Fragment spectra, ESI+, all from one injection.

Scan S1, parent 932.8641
633.5811, 9999 C41H77O4+; 603.5292, 3523; 631.5622, 2483 C41H75O4+; 605.5516, 2331; 659.5991, 2203; 932.8655, 1257 precursor; 575.5015, 1059 C37H67O4+; 604.5265, 982 C38H70NO4+; 577.5257, 909; 634.5923, 529; 55.0550, 521; 660.5890, 424 C42H78NO4+; 99.1218, 370; 915.8268, 368; 127.1456, 357; 635.5763, 356; 97.0996, 338; 630.0743, 333; 605.6309, 319; 321.3242, 281; 165.1758, 268; 640.6039, 258; 606.5347, 240; 369.3282, 205; 633.9003, 193; 69.0423, 192; 607.3937, 184; 603.7337, 163; 635.9169, 163; 306.9912, 146; 149.1377, 138; 662.5919, 135; 610.8823, 132; 404.2812, 131; 714.7313, 129; 661.6190, 126
Interpretation: [M+NH4]+ of TG 56:2, C59H110O6 (rule-based lipid annotation). Eluted at 704 s.

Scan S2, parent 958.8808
601.5182, 9999 C39H69O4+; 661.6130, 8359; 659.6011, 7416; 958.8712, 5727 precursor; 603.5411, 2812; 575.5082, 2015; 685.6030, 1666; 629.5470, 1490 C41H73O4+; 662.6091, 876; 941.8627, 848; 83.0890, 777; 539.1850, 774; 45.0436, 704; 69.0434, 677; 664.7297, 637 C45H94NO+; 661.7643, 612; 660.5670, 596; 335.2615, 593; 659.7361, 497; 97.1074, 492; 367.3303, 473; 657.5651, 459; 662.1164, 456; 263.2395, 449; 602.5323, 420 C35H72NO6+; 397.3616, 419; 213.0523, 413; 957.3523, 384; 631.4818, 381; 601.7444, 346; 282.2933, 328; 632.5753, 319; 937.5588, 308; 616.1640, 289; 71.0810, 279; 662.7109, 273
Interpretation: Composition C61H116NO6+; not identified further. Class: Glycerolipids. Eluted at 705 s.

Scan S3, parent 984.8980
687.6244, 9999 C45H83O4+; 599.5013, 7572 C39H67O4+; 967.8579, 2744; 984.8929, 2174 precursor; 685.6096, 1194 C45H81O4+; 689.6361, 742; 688.6378, 660; 424.3720, 630; 968.8793, 518; 687.8625, 496; 333.2447, 422; 337.2620, 410; 109.1050, 409; 722.6509, 394; 600.4929, 358; 219.2111, 357; 688.8649, 348; 243.2158, 337; 245.2289, 337; 953.1850, 332; 219.1648, 288; 319.2681, 287; 596.7841, 280; 949.8237, 269; 953.6852, 269; 685.7815, 253; 968.0139, 239; 601.5016, 219; 693.1103, 219; 761.1697, 204; 599.6849, 197; 929.0833, 194; 692.7241, 192; 501.4275, 190; 688.7480, 184; 597.6929, 177
Interpretation: Level 3: TG 60:4 | C63H114O6 | [M+NH4]+. Only the total of carbons and double bonds is known. Eluted at 709 s.

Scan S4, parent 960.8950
575.5012, 9999 C37H67O4+; 661.6140, 8891; 687.6307, 8046; 603.5364, 6659; 960.9002, 5961 precursor; 663.6318, 5087; 659.5969, 1708 C43H79O4+; 263.2396, 1074; 943.7924, 1064; 577.5276, 1042; 662.6159, 974; 925.7924, 938; 663.7252, 859; 688.6380, 773; 321.3305, 751; 604.5353, 727; 109.1099, 575; 127.1356, 572; 97.1015, 537; 163.1529, 529; 233.2487, 484; 660.6010, 475; 161.1315, 470; 664.6058, 466; 944.7675, 462; 944.8248, 451; 69.0901, 415; 263.2874, 409; 681.7095, 399; 620.6415, 384; 711.0594, 379; 113.1333, 350; 664.6823, 337; 631.5520, 336; 352.1129, 327; 687.8241, 301
Interpretation: C61H114O6, [M+NH4]+: TG 58:2 or an isomer (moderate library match). (triacylglycerol). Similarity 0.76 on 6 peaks. Eluted at 716 s.

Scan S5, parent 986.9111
601.5172, 9999 C39H69O4+; 689.6442, 9081; 687.6298, 8114; 986.9075, 5820 precursor; 602.5161, 1332; 969.8961, 809; 688.6216, 748 C44H82NO4+; 713.6334, 724; 59.0599, 718; 397.3831, 687; 632.5407, 609; 282.2760, 444; 690.6644, 433; 651.6424, 424 C46H83O+; 245.2193, 419; 703.6170, 419; 137.1242, 419; 601.6847, 415; 233.2265, 396; 690.6188, 388; 265.2612, 378; 968.7691, 347; 688.6791, 343; 339.2943, 340; 729.6649, 318; 715.6345, 292; 659.6118, 288; 177.1600, 283; 397.4384, 283; 691.6787, 276; 687.8644, 272; 690.9026, 271; 339.3311, 263; 689.8683, 253; 161.1293, 243; 688.7992, 235
Interpretation: Level 3: TG 60:3 | C63H116O6 | [M+NH4]+. Only the total of carbons and double bonds is known. Eluted at 717 s.

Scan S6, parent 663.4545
551.3271, 9999 C34H48O4P+ loss of C8H16; 495.2630, 9140 C30H40O4P+ loss of C12H24; 607.3882, 8725 C38H56O4P+ loss of C4H8; 552.3458, 1027; 439.1867, 840; 595.5874, 826; 439.2258, 688; 551.4429, 655; 608.4006, 495; 551.8401, 434; 193.1172, 417; 605.6941, 356; 240.9522, 295; 496.3636, 287; 608.0471, 279; 599.8136, 276; 607.6182, 262; 165.0871, 250; 495.3957, 245; 654.9462, 245; 555.8009, 238; 552.7327, 231; 366.1743, 223; 653.3763, 223; 121.8843, 222; 295.1585, 220; 649.0938, 217; 120.9219, 214; 551.5940, 202; 284.8492, 201; 597.5087, 200; 606.3728, 200; 148.1079, 200
Interpretation: [M+H]+ of C42H63O4P: Tris(2,4-di-tert-butylphenyl)phosphate, CC(C)(C)c1ccc(OP(=O)(Oc2ccc(C(C)(C)C)cc2C(C)(C)C)Oc2ccc(C(C)(C)C)cc2C(C)(C)C)c(C(C)(C)C)c1, or an isomer much like it. Class: Organic phosphoric acids and derivatives. Eluted at 718 s.
Ranked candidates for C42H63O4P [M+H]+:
  Tris(2,4-di-tert-butylphenyl)phosphate, CC(C)(C)c1ccc(OP(=O)(Oc2ccc(C(C)(C)C)cc2C(C)(C)C)Oc2ccc(C(C)(C)C)cc2C(C)(C)C)c(C(C)(C)C)c1 (0.45)
  something else (0.55)

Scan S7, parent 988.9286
689.6406, 9999 C45H85O4+; 603.5302, 5839 C39H71O4+; 691.6526, 4550; 59.0600, 3862; 715.6555, 3442 C47H87O4+; 575.4994, 3103 C37H67O4+; 988.9318, 2602 precursor; 95.0846, 2087 C7H11+; 60.0817, 1650; 97.1018, 1323; 687.6169, 1236; 69.0473, 1015; 971.8419, 753; 149.1323, 705 C11H17+; 716.6720, 660 C43H90NO6+; 604.5643, 503 C39H74NO3+; 715.7579, 485; 600.5746, 478; 924.2425, 420; 691.8292, 406; 688.6232, 384; 689.8726, 355; 698.6118, 351; 184.1466, 351; 689.9726, 347; 690.7455, 339; 790.7894, 329; 659.6008, 326; 575.6267, 323; 717.6011, 318; 319.2676, 314; 737.8944, 306; 68.9171, 297; 953.8342, 290; 516.5145, 289; 576.4984, 289
Interpretation: Composition C63H122NO6+; not identified further. Class: Glycerolipids. Eluted at 724 s.

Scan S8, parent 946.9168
619.6001, 9999 C41H79O3+; 647.6313, 2350 C43H83O3+; 591.5649, 1543; 620.6133, 1319; 649.6447, 1307 C43H85O3+; 660.6024, 1291 C43H80O4+•; 57.0706, 862 C4H9+; 659.6022, 805; 673.6616, 701; 589.5576, 638; 113.1225, 564; 649.7275, 498; 644.7368, 493; 302.9111, 460; 451.1147, 437; 575.5018, 430; 442.1886, 407; 650.6252, 406; 59.0621, 388; 619.8578, 338; 249.9510, 336; 624.6245, 319; 622.1169, 305; 719.0093, 305; 533.6142, 296; 674.8198, 287; 678.6804, 265; 687.2191, 264; 619.2482, 261; 575.5444, 256; 631.5425, 256; 929.9206, 255; 591.6412, 254; 619.9563, 244; 57.0421, 234; 678.7378, 233
Interpretation: Ion C61H120NO5+, likely [M+NH4]+ of C61H116O5; structure open. Class: Glycerolipids. Eluted at 725 s.

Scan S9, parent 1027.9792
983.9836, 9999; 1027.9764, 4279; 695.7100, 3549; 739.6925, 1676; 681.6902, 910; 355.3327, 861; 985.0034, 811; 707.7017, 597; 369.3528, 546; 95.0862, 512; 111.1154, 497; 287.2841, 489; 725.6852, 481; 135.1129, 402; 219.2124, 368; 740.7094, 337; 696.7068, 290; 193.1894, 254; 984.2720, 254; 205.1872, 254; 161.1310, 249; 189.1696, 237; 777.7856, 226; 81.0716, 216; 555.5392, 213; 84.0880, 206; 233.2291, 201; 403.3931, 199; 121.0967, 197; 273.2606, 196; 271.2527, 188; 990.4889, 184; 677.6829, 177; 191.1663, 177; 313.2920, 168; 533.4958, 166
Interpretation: Not annotated. Eluted at 740 s.

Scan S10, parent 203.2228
112.1107, 9999; 84.0806, 7348 C5H10N+ loss of C5H17N3; 58.0653, 2785 C3H8N+ loss of C7H19N3; 72.0805, 652 C4H10N+ loss of C6H17N3; 41.0390, 529; 70.0659, 351; 80.0499, 252; 42.0342, 225; 129.1378, 193 C7H17N2+ (*CCCCNCCCN)
Interpretation: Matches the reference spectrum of Spermine. Formula C10H26N4, ion [M+H]+, structure C(CN)CNCCCCNCCCN. Stereochemistry is not determined. Belongs to Organic nitrogen compounds > Organonitrogen compounds. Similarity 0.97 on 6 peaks. Eluted at 760 s.

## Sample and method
Organism: Mus musculus
Method: Q-TOF positive mode, MS/MS, CSH column
Title: Metabolomics Workbench ST000321 - GNPS - Effects of LGG on current drinkers gut metabolism
